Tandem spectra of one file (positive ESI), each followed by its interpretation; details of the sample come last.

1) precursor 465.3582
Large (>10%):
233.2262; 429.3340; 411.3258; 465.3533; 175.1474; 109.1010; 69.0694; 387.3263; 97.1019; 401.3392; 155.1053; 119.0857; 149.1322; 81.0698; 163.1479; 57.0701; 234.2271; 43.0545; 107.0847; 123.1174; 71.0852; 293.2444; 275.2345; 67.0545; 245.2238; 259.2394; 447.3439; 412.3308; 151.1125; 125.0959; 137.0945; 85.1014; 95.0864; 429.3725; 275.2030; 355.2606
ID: Unassigned.

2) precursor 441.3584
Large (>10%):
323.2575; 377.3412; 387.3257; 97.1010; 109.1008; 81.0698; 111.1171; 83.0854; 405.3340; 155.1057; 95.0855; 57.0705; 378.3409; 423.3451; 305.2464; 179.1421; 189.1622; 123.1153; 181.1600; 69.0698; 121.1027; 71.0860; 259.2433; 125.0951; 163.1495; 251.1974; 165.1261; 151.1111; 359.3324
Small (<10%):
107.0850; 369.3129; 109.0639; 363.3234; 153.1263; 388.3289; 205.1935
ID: Ion C26H49O5+, likely [M+H]+ of C26H48O5; structure open. Class: Fatty Acyls.

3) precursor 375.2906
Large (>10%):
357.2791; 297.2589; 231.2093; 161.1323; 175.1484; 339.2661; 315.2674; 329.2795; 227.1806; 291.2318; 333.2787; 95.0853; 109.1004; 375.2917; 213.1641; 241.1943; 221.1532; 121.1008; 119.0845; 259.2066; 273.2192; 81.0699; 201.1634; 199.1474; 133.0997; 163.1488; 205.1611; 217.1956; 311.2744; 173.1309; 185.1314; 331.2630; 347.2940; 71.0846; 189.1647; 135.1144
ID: The ion is C24H39O3+. Class: Steroids and steroid derivatives.

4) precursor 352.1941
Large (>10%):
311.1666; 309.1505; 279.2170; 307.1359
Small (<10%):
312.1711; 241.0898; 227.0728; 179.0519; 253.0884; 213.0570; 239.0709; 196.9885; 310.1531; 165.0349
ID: No confident match or formula.

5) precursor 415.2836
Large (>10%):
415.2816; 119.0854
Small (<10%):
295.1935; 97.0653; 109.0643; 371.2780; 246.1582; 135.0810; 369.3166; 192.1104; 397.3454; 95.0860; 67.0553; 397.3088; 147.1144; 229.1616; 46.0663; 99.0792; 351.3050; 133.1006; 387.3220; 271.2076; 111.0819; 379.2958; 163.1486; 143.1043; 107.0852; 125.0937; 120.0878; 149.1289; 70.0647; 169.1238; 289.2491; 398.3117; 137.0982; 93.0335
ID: The ion is C24H40NaO4+.
Chance of each structure for C24H40O4 [M+Na]+: Deoxycholic acid, CC(CCC(=O)O)C1CCC2C3CCC4CC(O)CCC4(C)C3CC(O)C12C 0.10 | ChenoDeoxyCholic acid, CC(CCC(=O)O)C1CCC2C3C(O)CC4CC(O)CCC4(C)C3CCC12C 0.06 | Elasnin, CCCCCC(=O)C(CCCC)c1oc(=O)c(CCCC)c(O)c1CCCC 0.05 | CCCCCC(=O)C(CCCC)c1oc(O)c(CCCC)c(=O)c1CCCC 0.04 | not listed 0.75

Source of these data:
Organism: Homo sapiens
Instrument: 6545 Q-TOF LC/MS
Study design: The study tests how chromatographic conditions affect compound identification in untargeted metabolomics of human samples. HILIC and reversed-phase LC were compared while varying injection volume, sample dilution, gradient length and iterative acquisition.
Dose: 30 uL injection
Dataset: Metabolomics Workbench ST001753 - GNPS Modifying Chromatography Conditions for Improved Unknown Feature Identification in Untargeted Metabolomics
Tags: GNPS
